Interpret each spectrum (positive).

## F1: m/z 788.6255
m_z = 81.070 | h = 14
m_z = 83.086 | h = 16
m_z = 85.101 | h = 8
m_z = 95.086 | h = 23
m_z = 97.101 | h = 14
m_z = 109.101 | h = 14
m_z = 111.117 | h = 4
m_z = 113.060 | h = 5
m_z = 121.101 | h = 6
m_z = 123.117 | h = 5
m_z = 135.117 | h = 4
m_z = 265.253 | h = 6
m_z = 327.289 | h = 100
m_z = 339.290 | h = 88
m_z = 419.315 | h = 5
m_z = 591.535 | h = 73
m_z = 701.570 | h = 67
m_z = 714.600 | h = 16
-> Peaks explained: 591.535 C38H71O4+, 339.290 C21H39O3+, 327.289 C20H39O3+. [M+NH4]+ of MGDG 17:0_18:1, C44H82O10 (rule-based lipid annotation). Chain lengths come from the fragments; sn-positions and double-bond positions are open. tR 12.1 min.

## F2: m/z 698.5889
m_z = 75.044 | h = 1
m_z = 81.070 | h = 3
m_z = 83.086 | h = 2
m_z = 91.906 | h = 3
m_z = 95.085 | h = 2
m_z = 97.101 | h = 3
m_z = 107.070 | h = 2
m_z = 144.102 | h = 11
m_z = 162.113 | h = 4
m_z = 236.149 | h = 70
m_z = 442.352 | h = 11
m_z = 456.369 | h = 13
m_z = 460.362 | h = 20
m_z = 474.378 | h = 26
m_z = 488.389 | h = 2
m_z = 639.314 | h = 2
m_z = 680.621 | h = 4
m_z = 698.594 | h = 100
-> Ion formula probably C41H80NO7+. tR 12.3 min.

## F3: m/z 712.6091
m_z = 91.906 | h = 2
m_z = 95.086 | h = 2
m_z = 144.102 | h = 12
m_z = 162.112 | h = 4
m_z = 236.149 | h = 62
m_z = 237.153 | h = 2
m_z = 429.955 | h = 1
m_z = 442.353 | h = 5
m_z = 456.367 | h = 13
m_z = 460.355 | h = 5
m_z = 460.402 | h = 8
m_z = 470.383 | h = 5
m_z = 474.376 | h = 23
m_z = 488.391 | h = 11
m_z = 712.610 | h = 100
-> DGTS 32:0, C42H81NO7, [M+H]+; DGTS or DGTA betaine lipid by its class-specific fragments. tR 12.4 min.

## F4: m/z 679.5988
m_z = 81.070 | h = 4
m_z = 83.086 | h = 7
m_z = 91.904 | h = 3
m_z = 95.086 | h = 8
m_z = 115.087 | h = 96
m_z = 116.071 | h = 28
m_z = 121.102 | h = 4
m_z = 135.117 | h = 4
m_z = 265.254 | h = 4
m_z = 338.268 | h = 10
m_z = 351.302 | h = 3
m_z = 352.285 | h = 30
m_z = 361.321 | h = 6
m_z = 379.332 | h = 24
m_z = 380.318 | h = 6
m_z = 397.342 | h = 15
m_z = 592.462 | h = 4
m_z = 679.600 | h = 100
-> C41H79N2O5+; most likely C41H78N2O5 as [M+H]+. No structure assigned. Likely class: Carboxylic acids and derivatives. Confidence 0.94. tR 12.4 min.
Structure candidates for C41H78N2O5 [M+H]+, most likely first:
- CCCCCCCCC=CCCCCCCCC(=O)OC(CCCCCCCCCCCCCCC)CC(=O)NC(CCCN)C(=O)O (in silico) 10%
- CCCCCCCCC=CCCCCCCCC(=O)OC(CCCCCCCCC)CCCCCCCC(=O)NC(CCCN)C(=O)O 10%
- not listed 80%

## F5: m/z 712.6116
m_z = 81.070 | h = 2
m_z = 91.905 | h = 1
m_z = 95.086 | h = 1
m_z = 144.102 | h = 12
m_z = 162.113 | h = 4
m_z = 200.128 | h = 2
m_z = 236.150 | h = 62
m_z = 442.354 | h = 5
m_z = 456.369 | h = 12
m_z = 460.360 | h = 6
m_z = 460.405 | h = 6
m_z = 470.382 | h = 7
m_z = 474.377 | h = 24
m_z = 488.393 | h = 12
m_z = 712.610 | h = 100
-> Fragments are those of a DGTS or DGTA betaine lipid. Mass fits DGTS 32:0, C42H81NO7, as [M+H]+. Sum composition; the individual chains are not resolved. tR 12.5 min.

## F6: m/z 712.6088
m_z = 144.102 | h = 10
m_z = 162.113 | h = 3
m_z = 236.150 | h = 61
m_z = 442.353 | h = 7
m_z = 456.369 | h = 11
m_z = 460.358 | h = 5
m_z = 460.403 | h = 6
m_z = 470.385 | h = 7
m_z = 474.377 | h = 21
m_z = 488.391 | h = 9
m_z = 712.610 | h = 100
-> [M+H]+ of DGTS 32:0, C42H81NO7 (rule-based lipid annotation). Sum composition; the individual chains are not resolved. tR 12.5 min.

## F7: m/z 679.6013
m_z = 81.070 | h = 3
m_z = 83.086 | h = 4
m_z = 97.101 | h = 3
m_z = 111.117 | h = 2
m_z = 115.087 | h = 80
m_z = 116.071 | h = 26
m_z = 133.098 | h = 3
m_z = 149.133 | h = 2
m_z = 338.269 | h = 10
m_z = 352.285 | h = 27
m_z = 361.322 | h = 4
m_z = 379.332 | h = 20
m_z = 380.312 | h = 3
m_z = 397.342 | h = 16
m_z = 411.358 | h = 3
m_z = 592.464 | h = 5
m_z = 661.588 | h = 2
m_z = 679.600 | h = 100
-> C41H79N2O5+; most likely C41H78N2O5 as [M+H]+. No structure assigned. Likely class: Carboxylic acids and derivatives. Confidence 0.94. tR 12.6 min.
Structure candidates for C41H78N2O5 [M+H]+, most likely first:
- CCCCCCCCC=CCCCCCCCC(=O)OC(CCCCCCCCCCCCCCC)CC(=O)NC(CCCN)C(=O)O (in silico) 10%
- CCCCCCCCC=CCCCCCCCC(=O)OC(CCCCCCCCC)CCCCCCCC(=O)NC(CCCN)C(=O)O 10%
- not listed 80%

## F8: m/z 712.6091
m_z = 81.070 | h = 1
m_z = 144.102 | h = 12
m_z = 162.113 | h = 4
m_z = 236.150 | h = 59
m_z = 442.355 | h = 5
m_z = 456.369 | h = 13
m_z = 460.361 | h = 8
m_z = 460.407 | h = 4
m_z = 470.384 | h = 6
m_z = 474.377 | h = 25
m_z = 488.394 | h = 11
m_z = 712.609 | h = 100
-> Fragments: 474.377 C26H52NO6+, 456.369 C26H50NO5+, 236.150 C10H22NO5+, 144.102 C7H14NO2+. [M+H]+ of DGTS 32:0, C42H81NO7 (rule-based lipid annotation). tR 12.6 min.

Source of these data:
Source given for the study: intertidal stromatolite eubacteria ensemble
Acquired on: Q Exactive
Preparation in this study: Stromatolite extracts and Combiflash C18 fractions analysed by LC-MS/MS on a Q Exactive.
Material: stromatolite
Setting: intertidal pool
Flag: 10
Data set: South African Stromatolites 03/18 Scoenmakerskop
